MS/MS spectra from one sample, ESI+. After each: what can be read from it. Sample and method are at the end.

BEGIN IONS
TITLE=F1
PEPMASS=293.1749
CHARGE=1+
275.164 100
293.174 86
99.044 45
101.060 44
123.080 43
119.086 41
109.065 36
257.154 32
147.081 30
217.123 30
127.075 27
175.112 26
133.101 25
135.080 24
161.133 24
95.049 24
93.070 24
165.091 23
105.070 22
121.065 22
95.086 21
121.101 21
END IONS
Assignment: The ion is C17H25O4+. Retention 6.5 min.
Peak assignments: 93.070: C7H9+; 95.049: C6H7O+; 95.086: C7H11+; 99.044: C5H7O2+; 101.060: C5H9O2+; 105.070: C8H9+; 109.065: C7H9O+; 119.086: C9H11+; 121.065: C8H9O+; 127.075: C7H11O2+; 135.080: C9H11O+; 147.081: C10H11O+; 161.133: C12H17+; 165.091: C10H13O2+; 175.112: C12H15O+; 217.123: C14H17O2+ (C3H8O2 lost); 257.154: C17H21O2+ (2 H2O lost); 275.164: C17H23O3+ (H2O lost); 293.174: precursor

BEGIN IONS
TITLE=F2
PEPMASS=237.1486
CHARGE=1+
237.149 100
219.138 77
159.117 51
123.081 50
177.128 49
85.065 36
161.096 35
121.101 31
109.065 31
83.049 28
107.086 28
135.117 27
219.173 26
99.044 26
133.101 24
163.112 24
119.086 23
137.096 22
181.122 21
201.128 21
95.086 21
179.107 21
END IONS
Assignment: Ion C14H21O3+, likely [M+H]+ of C14H20O3; structure open. Retention 6.7 min.
Peak assignments: 83.049: C5H7O+; 85.065: C5H9O+; 95.086: C7H11+; 99.044: C5H7O2+; 107.086: C8H11+; 109.065: C7H9O+; 119.086: C9H11+; 135.117: C10H15+; 137.096: C9H13O+; 159.117: C12H15+ (C2H6O3 lost); 161.096: C11H13O+ (C3H8O2 lost); 163.112: C11H15O+ (C3H6O2 lost); 177.128: C12H17O+ (C2H4O2 lost); 179.107: C11H15O2+ (C3H6O lost); 181.122: C11H17O2+ (C3H4O lost); 201.128: C14H17O+ (2 H2O lost); 219.138: C14H19O2+ (H2O lost); 237.149: precursor

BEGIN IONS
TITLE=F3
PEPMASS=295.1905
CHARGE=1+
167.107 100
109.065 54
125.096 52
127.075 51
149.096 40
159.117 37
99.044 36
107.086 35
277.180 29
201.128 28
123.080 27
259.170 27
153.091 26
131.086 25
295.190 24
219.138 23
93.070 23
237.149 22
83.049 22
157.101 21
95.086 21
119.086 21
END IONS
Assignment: Ion C17H27O4+, likely [M+H]+ of C17H26O4; structure open. Retention 6.2 min.
Peak assignments: 83.049: C5H7O+; 93.070: C7H9+; 95.086: C7H11+; 99.044: C5H7O2+; 107.086: C8H11+; 109.065: C7H9O+; 119.086: C9H11+; 125.096: C8H13O+; 127.075: C7H11O2+; 131.086: C10H11+; 149.096: C10H13O+; 153.091: C9H13O2+; 157.101: C12H13+; 159.117: C12H15+; 167.107: C10H15O2+; 201.128: C14H17O+ (C3H10O3 lost); 219.138: C14H19O2+ (C3H8O2 lost); 237.149: C14H21O3+ (C3H6O lost); 259.170: C17H23O2+ (2 H2O lost); 277.180: C17H25O3+ (H2O lost); 295.190: precursor

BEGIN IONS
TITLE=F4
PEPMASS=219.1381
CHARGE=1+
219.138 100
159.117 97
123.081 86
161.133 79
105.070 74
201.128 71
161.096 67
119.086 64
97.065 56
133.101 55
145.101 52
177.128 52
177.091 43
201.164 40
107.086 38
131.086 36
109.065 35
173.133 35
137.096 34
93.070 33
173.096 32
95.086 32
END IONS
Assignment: The ion is C14H19O2+. Possibly an in-source product of F3. Retention 6.3 min.
Peak assignments: 93.070: C7H9+; 95.086: C7H11+; 97.065: C6H9O+; 105.070: C8H9+; 107.086: C8H11+; 109.065: C7H9O+; 119.086: C9H11+; 131.086: C10H11+ (C4H8O2 lost); 137.096: C9H13O+ (C5H6O lost); 145.101: C11H13+ (C3H6O2 lost); 159.117: C12H15+ (C2H4O2 lost); 161.096: C11H13O+ (C3H6O lost); 161.133: C12H17+ (C2H2O2 lost); 173.096: C12H13O+ (C2H6O lost); 173.133: C13H17+ (CH2O2 lost); 177.091: C11H13O2+ (C3H6 lost); 177.128: C12H17O+ (C2H2O lost); 201.128: C14H17O+ (H2O lost); 219.138: precursor

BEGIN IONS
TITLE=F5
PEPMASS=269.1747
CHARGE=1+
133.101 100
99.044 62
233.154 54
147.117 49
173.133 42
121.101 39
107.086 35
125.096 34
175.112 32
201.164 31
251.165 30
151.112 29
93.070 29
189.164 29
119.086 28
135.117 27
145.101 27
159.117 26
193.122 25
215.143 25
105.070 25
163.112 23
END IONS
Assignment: Ion C15H25O4+, likely [M+H]+ of C15H24O4; structure open. Retention 6.7 min.
Peak assignments: 93.070: C7H9+; 99.044: C5H7O2+; 105.070: C8H9+; 107.086: C8H11+; 119.086: C9H11+; 125.096: C8H13O+; 135.117: C10H15+; 145.101: C11H13+; 147.117: C11H15+; 151.112: C10H15O+; 159.117: C12H15+; 163.112: C11H15O+; 173.133: C13H17+ (C2H8O4 lost); 175.112: C12H15O+ (C3H10O3 lost); 189.164: C14H21+ (CH4O4 lost); 193.122: C12H17O2+ (C3H8O2 lost); 215.143: C15H19O+ (3 H2O lost); 233.154: C15H21O2+ (2 H2O lost); 251.165: C15H23O3+ (H2O lost)

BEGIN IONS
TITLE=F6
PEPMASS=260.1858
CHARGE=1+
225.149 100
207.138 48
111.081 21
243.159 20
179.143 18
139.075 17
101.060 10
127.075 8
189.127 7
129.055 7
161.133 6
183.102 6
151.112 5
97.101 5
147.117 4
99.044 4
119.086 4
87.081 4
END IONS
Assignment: Ion C13H26NO4+, likely [M+NH4]+ of C13H22O4; structure open. Retention 6.2 min.
Peak assignments: 87.081: C5H11O+; 97.101: C7H13+; 99.044: C5H7O2+; 101.060: C5H9O2+; 111.081: C7H11O+; 119.086: C9H11+; 127.075: C7H11O2+; 129.055: C6H9O3+; 139.075: C8H11O2+; 147.117: C11H15+; 151.112: C10H15O+; 161.133: C12H17+ (CH9NO4 lost); 179.143: C12H19O+ (CH7NO3 lost); 183.102: C10H15O3+ (C3H11NO lost); 189.127: C13H17O+ (H9NO3 lost); 207.138: C13H19O2+ (2 H2O + NH3 lost); 225.149: C13H21O3+ (H2O + NH3 lost); 243.159: C13H23O4+ (NH3 lost)

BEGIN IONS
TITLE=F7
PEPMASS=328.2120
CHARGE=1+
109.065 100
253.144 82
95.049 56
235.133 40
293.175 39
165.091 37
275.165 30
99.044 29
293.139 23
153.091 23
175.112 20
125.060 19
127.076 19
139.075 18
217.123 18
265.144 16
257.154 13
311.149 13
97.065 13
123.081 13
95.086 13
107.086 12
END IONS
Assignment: Ion C17H30NO5+, likely [M+NH4]+ of C17H26O5; structure open. Retention 6.0 min.
Peak assignments: 95.049: C6H7O+; 95.086: C7H11+; 97.065: C6H9O+; 99.044: C5H7O2+; 107.086: C8H11+; 109.065: C7H9O+; 125.060: C7H9O2+; 127.076: C7H11O2+; 139.075: C8H11O2+; 153.091: C9H13O2+; 165.091: C10H13O2+; 175.112: C12H15O+; 217.123: C14H17O2+; 235.133: C14H19O3+ (C3H11NO2 lost); 253.144: C14H21O4+ (C3H9NO lost); 257.154: C17H21O2+ (H9NO3 lost); 265.144: C15H21O4+ (C2H9NO lost); 275.165: C17H23O3+ (2 H2O + NH3 lost); 293.175: C17H25O4+ (H2O + NH3 lost)

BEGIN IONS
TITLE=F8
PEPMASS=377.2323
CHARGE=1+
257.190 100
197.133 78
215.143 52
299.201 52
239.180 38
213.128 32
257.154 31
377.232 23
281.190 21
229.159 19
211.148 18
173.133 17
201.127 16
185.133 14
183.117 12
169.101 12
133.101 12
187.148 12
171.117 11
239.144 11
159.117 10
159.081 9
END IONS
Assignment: The ion is C22H33O5+. Retention 6.7 min.
Peak assignments: 159.081: C11H11O+; 159.117: C12H15+; 169.101: C13H13+; 171.117: C13H15+; 173.133: C13H17+; 183.117: C14H15+; 185.133: C14H17+; 187.148: C14H19+; 197.133: C15H17+; 201.127: C14H17O+; 211.148: C16H19+; 213.128: C15H17O+; 215.143: C15H19O+; 229.159: C16H21O+; 239.180: C18H23+; 257.154: C17H21O2+; 257.190: C18H25O+; 281.190: C20H25O+ (C2H8O4 lost); 299.201: C20H27O2+ (C2H6O3 lost); 377.232: precursor

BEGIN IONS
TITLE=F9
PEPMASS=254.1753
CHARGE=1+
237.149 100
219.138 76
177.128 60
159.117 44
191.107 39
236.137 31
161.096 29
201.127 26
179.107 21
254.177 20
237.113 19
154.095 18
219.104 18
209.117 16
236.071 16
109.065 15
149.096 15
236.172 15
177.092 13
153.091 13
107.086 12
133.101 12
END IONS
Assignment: The ion is C14H24NO3+. Retention 6.1 min.
Peak assignments: 107.086: C8H11+; 109.065: C7H9O+; 149.096: C10H13O+; 153.091: C9H13O2+; 159.117: C12H15+ (C2H9NO3 lost); 161.096: C11H13O+ (C3H11NO2 lost); 177.092: C11H13O2+ (C3H11NO lost); 177.128: C12H17O+ (C2H7NO2 lost); 179.107: C11H15O2+ (C3H9NO lost); 191.107: C12H15O2+ (C2H9NO lost); 201.127: C14H17O+ (2 H2O + NH3 lost); 209.117: C12H17O3+ (C2H7N lost); 219.138: C14H19O2+ (H2O + NH3 lost); 237.149: C14H21O3+ (NH3 lost); 254.177: precursor

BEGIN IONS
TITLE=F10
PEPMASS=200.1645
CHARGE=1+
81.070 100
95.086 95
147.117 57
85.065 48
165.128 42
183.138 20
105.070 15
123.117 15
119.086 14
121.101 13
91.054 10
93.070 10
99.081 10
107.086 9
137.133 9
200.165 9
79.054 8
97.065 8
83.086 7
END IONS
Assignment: The ion is C11H22NO2+. Retention 6.4 min.
Peak assignments: 79.054: C6H7+; 81.070: C6H9+; 83.086: C6H11+; 85.065: C5H9O+; 91.054: C7H7+; 93.070: C7H9+; 95.086: C7H11+; 97.065: C6H9O+; 99.081: C6H11O+; 105.070: C8H9+ (C3H13NO2 lost); 107.086: C8H11+ (C3H11NO2 lost); 119.086: C9H11+ (C2H11NO2 lost); 123.117: C9H15+ (C2H7NO2 lost); 137.133: C10H17+ (CH5NO2 lost); 147.117: C11H15+ (2 H2O + NH3 lost); 165.128: C11H17O+ (H2O + NH3 lost); 183.138: C11H19O2+ (NH3 lost); 200.165: precursor

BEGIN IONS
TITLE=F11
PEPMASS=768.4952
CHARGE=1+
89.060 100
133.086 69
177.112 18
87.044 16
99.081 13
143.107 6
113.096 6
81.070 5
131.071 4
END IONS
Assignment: Ion C34H74NO17+, likely [M+NH4]+ of C34H70O17; structure open. Likely class: Organooxygen compounds. Retention 6.0 min.
Peak assignments: 81.070: C6H9+; 87.044: C4H7O2+; 89.060: C4H9O2+; 99.081: C6H11O+; 113.096: C7H13O+; 131.071: C6H11O3+; 143.107: C8H15O2+; 177.112: C8H17O4+
Possible structures for C34H70O17 [M+NH4]+ (probability): 0.07 CCC(CO)(COCCOCCOCCOCCOCCOCCOCCO)COCCOCCOCCOCCOCCOCCOCCO (in silico); 0.04 CCC(COCCOCCOCCOCCO)(COCCOCCOCCOCCOCCO)COCCOCCOCCOCCOCCO (in silico); 0.89 something else

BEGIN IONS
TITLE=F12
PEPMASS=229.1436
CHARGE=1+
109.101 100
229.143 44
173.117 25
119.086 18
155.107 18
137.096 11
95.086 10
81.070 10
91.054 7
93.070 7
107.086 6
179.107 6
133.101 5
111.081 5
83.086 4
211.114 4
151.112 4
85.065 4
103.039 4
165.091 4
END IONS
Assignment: Ion C12H21O4+, likely [M+H]+ of C12H20O4; structure open. Retention 6.7 min.
Peak assignments: 81.070: C6H9+; 83.086: C6H11+; 85.065: C5H9O+; 91.054: C7H7+; 93.070: C7H9+; 95.086: C7H11+; 103.039: C4H7O3+; 107.086: C8H11+; 109.101: C8H13+; 111.081: C7H11O+; 119.086: C9H11+; 137.096: C9H13O+ (C3H8O3 lost); 151.112: C10H15O+ (C2H6O3 lost); 155.107: C9H15O2+ (C3H6O2 lost); 165.091: C10H13O2+ (C2H8O2 lost); 173.117: C9H17O3+ (C3H4O lost); 179.107: C11H15O2+ (CH6O2 lost); 229.143: precursor

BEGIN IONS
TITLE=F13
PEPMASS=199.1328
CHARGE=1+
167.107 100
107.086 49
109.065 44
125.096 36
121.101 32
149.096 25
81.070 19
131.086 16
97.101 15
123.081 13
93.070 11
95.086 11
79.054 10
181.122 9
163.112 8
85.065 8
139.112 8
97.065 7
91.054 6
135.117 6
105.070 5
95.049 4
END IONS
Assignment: Ion C11H19O3+, likely [M+H]+ of C11H18O3; structure open. Retention 6.0 min.
Peak assignments: 79.054: C6H7+; 81.070: C6H9+; 85.065: C5H9O+; 91.054: C7H7+; 93.070: C7H9+; 95.049: C6H7O+; 95.086: C7H11+; 97.065: C6H9O+; 97.101: C7H13+; 105.070: C8H9+ (C3H10O3 lost); 107.086: C8H11+ (C3H8O3 lost); 109.065: C7H9O+ (C4H10O2 lost); 125.096: C8H13O+ (C3H6O2 lost); 131.086: C10H11+ (CH8O3 lost); 135.117: C10H15+ (CH2O2 + H2O lost); 139.112: C9H15O+ (C2H4O2 lost); 149.096: C10H13O+ (CH6O2 lost); 163.112: C11H15O+ (2 H2O lost); 167.107: C10H15O2+ (CH4O lost); 181.122: C11H17O2+ (H2O lost)

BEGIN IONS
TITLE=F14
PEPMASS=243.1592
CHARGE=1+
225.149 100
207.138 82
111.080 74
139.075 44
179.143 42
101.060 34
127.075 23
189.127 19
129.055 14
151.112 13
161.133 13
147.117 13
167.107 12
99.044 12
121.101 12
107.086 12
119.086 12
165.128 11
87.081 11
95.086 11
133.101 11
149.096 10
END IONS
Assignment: The ion is C13H23O4+. Retention 6.0 min.
Peak assignments: 87.081: C5H11O+; 95.086: C7H11+; 99.044: C5H7O2+; 101.060: C5H9O2+; 107.086: C8H11+; 111.080: C7H11O+; 119.086: C9H11+; 127.075: C7H11O2+; 129.055: C6H9O3+; 139.075: C8H11O2+; 147.117: C11H15+ (C2H8O4 lost); 149.096: C10H13O+ (C3H10O3 lost); 151.112: C10H15O+ (C3H8O3 lost); 161.133: C12H17+ (CH6O4 lost); 165.128: C11H17O+ (C2H6O3 lost); 167.107: C10H15O2+ (C3H8O2 lost); 179.143: C12H19O+ (CH2O2 + H2O lost); 189.127: C13H17O+ (3 H2O lost); 207.138: C13H19O2+ (2 H2O lost); 225.149: C13H21O3+ (H2O lost)

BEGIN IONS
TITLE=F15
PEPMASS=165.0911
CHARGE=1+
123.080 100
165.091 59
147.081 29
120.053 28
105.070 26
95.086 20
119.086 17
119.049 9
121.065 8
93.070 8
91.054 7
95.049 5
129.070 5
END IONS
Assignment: The ion is C10H13O2+. Retention 6.0 min.
Peak assignments: 91.054: C7H7+ (C3H6O2 lost); 93.070: C7H9+ (C3H4O2 lost); 95.049: C6H7O+ (C4H6O lost); 95.086: C7H11+ (C3H2O2 lost); 105.070: C8H9+ (C2H4O2 lost); 119.049: C8H7O+ (C2H6O lost); 119.086: C9H11+ (CH2O2 lost); 121.065: C8H9O+ (C2H4O lost); 129.070: C10H9+ (2 H2O lost); 147.081: C10H11O+ (H2O lost); 165.091: precursor

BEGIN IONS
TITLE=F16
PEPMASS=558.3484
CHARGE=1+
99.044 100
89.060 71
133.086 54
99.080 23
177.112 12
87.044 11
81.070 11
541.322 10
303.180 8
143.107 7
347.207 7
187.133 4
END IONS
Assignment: Ion C25H52NO12+, likely [M+NH4]+ of C25H48O12; structure open. Retention 6.7 min.
Peak assignments: 81.070: C6H9+; 87.044: C4H7O2+; 89.060: C4H9O2+; 99.044: C5H7O2+; 99.080: C6H11O+; 143.107: C8H15O2+; 177.112: C8H17O4+; 187.133: C10H19O3+; 303.180: C15H27O6+; 541.322: C25H49O12+ (NH3 lost)

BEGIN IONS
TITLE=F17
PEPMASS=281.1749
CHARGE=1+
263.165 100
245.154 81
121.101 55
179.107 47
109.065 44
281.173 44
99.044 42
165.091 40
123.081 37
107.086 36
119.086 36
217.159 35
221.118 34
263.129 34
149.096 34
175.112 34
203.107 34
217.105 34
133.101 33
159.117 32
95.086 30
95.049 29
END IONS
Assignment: The ion is C16H25O4+. Retention 6.5 min.
Peak assignments: 95.049: C6H7O+; 95.086: C7H11+; 99.044: C5H7O2+; 107.086: C8H11+; 109.065: C7H9O+; 119.086: C9H11+; 149.096: C10H13O+; 159.117: C12H15+; 165.091: C10H13O2+; 175.112: C12H15O+; 179.107: C11H15O2+; 203.107: C13H15O2+ (C3H10O2 lost); 217.159: C15H21O+ (CH2O2 + H2O lost); 221.118: C13H17O3+ (C3H8O lost); 245.154: C16H21O2+ (2 H2O lost); 263.165: C16H23O3+ (H2O lost); 281.173: precursor

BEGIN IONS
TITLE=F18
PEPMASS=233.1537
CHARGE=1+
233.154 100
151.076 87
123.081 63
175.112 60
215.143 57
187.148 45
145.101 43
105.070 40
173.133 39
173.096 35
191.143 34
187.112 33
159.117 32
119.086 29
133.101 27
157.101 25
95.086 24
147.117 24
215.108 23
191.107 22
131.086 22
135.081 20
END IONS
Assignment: The ion is C15H21O2+. Retention 6.2 min.
Peak assignments: 95.086: C7H11+; 105.070: C8H9+; 119.086: C9H11+; 131.086: C10H11+; 135.081: C9H11O+ (C6H10O lost); 145.101: C11H13+ (C4H8O2 lost); 147.117: C11H15+ (C4H6O2 lost); 151.076: C9H11O2+ (C6H10 lost); 157.101: C12H13+ (C3H8O2 lost); 159.117: C12H15+ (C3H6O2 lost); 173.096: C12H13O+ (C3H8O lost); 173.133: C13H17+ (C2H4O2 lost); 175.112: C12H15O+ (C3H6O lost); 187.112: C13H15O+ (C2H6O lost); 187.148: C14H19+ (CH2O2 lost); 191.107: C12H15O2+ (C3H6 lost); 191.143: C13H19O+ (C2H2O lost); 215.143: C15H19O+ (H2O lost); 233.154: precursor

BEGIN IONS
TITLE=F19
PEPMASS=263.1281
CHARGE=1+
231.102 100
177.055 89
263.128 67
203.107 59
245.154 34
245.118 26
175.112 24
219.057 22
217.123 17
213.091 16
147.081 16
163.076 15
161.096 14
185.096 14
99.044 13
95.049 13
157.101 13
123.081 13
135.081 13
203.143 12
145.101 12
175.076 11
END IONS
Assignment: The ion is C15H19O4+. Retention 6.1 min.
Peak assignments: 95.049: C6H7O+; 99.044: C5H7O2+; 135.081: C9H11O+; 145.101: C11H13+; 147.081: C10H11O+; 157.101: C12H13+; 161.096: C11H13O+; 163.076: C10H11O2+; 175.076: C11H11O2+ (C4H8O2 lost); 175.112: C12H15O+ (C3H4O3 lost); 177.055: C10H9O3+ (C5H10O lost); 185.096: C13H13O+ (C2H6O3 lost); 203.107: C13H15O2+ (C2H4O2 lost); 213.091: C14H13O2+ (CH6O2 lost); 217.123: C14H17O2+ (CH2O2 lost); 231.102: C14H15O3+ (CH4O lost); 245.118: C15H17O3+ (H2O lost); 263.128: precursor

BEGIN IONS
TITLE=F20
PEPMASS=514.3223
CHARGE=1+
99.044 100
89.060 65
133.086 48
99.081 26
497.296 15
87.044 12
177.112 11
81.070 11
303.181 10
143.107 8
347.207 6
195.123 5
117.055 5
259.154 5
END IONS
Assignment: Ion C23H48NO11+, likely [M+NH4]+ of C23H44O11; structure open. Retention 6.6 min.
Peak assignments: 81.070: C6H9+; 87.044: C4H7O2+; 89.060: C4H9O2+; 99.044: C5H7O2+; 99.081: C6H11O+; 117.055: C5H9O3+; 143.107: C8H15O2+; 177.112: C8H17O4+; 195.123: C8H19O5+; 259.154: C13H23O5+; 497.296: C23H45O11+ (NH3 lost)

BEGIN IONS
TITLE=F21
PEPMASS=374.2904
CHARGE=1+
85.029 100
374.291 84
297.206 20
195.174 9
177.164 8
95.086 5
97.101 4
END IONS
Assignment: Lipid: CAR 13:0;O (C20H39NO5, [M+H]+). Retention 6.6 min.
Peak assignments: 85.029: C4H5O2+; 95.086: C7H11+; 97.101: C7H13+; 177.164: C13H21+; 195.174: C13H23O+; 297.206: C17H29O4+ (C3H11NO lost); 374.291: precursor

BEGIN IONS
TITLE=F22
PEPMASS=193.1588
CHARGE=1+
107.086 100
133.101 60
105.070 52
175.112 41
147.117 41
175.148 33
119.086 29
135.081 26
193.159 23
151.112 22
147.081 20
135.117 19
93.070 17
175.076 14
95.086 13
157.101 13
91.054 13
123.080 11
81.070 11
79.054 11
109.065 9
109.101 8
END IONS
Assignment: The ion is C13H21O+. Retention 6.3 min.
Peak assignments: 79.054: C6H7+; 81.070: C6H9+; 91.054: C7H7+; 93.070: C7H9+; 95.086: C7H11+ (C6H10O lost); 105.070: C8H9+ (C5H12O lost); 107.086: C8H11+ (C5H10O lost); 109.065: C7H9O+ (C6H12 lost); 109.101: C8H13+ (C5H8O lost); 119.086: C9H11+ (C4H10O lost); 135.081: C9H11O+ (C4H10 lost); 135.117: C10H15+ (C3H6O lost); 147.117: C11H15+ (C2H6O lost); 151.112: C10H15O+ (C3H6 lost); 175.148: C13H19+ (H2O lost); 193.159: precursor

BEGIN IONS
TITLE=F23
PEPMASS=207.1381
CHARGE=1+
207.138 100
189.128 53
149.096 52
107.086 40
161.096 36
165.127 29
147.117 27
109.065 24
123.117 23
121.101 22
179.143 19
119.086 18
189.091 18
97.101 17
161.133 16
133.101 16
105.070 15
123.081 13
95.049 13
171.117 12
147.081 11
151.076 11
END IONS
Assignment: The ion is C13H19O2+. Retention 6.6 min.
Peak assignments: 95.049: C6H7O+; 97.101: C7H13+; 105.070: C8H9+; 107.086: C8H11+; 109.065: C7H9O+ (C6H10O lost); 119.086: C9H11+ (C4H8O2 lost); 123.117: C9H15+ (C4H4O2 lost); 147.081: C10H11O+ (C3H8O lost); 147.117: C11H15+ (C2H4O2 lost); 149.096: C10H13O+ (C3H6O lost); 151.076: C9H11O2+ (C4H8 lost); 161.096: C11H13O+ (C2H6O lost); 161.133: C12H17+ (CH2O2 lost); 165.127: C11H17O+ (C2H2O lost); 171.117: C13H15+ (2 H2O lost); 179.143: C12H19O+ (CO lost); 189.128: C13H17O+ (H2O lost); 207.138: precursor

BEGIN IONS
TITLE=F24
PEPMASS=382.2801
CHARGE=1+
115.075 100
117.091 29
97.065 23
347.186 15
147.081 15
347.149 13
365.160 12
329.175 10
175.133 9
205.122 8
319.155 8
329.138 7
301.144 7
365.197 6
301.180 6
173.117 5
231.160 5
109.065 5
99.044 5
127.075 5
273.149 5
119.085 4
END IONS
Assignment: Ion C18H40NO7+, likely [M+NH4]+ of C18H36O7; structure open. Retention 6.6 min.
Peak assignments: 97.065: C6H9O+; 99.044: C5H7O2+; 109.065: C7H9O+; 115.075: C6H11O2+; 117.091: C6H13O2+; 119.085: C9H11+; 127.075: C7H11O2+; 147.081: C10H11O+; 173.117: C9H17O3+; 175.133: C9H19O3+; 205.122: C13H17O2+

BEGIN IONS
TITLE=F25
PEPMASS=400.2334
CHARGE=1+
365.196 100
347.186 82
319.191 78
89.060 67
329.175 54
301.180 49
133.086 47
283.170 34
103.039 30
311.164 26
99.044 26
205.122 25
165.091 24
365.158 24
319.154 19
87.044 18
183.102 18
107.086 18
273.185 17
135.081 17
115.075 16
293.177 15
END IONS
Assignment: Ion C20H34NO7+, likely [M+NH4]+ of C20H30O7; structure open. Retention 6.0 min.
Peak assignments: 87.044: C4H7O2+; 89.060: C4H9O2+; 99.044: C5H7O2+; 103.039: C4H7O3+; 107.086: C8H11+; 115.075: C6H11O2+; 135.081: C9H11O+; 165.091: C10H13O2+; 183.102: C10H15O3+; 205.122: C13H17O2+; 273.185: C18H25O2+; 283.170: C19H23O2+; 301.180: C19H25O3+ (CH9NO4 lost); 311.164: C20H23O3+ (H11NO4 lost); 319.154: C18H23O5+ (C2H11NO2 lost); 319.191: C19H27O4+ (CH7NO3 lost); 329.175: C20H25O4+ (H9NO3 lost); 347.186: C20H27O5+ (2 H2O + NH3 lost); 365.196: C20H29O6+ (H2O + NH3 lost)

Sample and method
Source given for the study: environmental samples
Mass spectrometer: Q Exactive
Study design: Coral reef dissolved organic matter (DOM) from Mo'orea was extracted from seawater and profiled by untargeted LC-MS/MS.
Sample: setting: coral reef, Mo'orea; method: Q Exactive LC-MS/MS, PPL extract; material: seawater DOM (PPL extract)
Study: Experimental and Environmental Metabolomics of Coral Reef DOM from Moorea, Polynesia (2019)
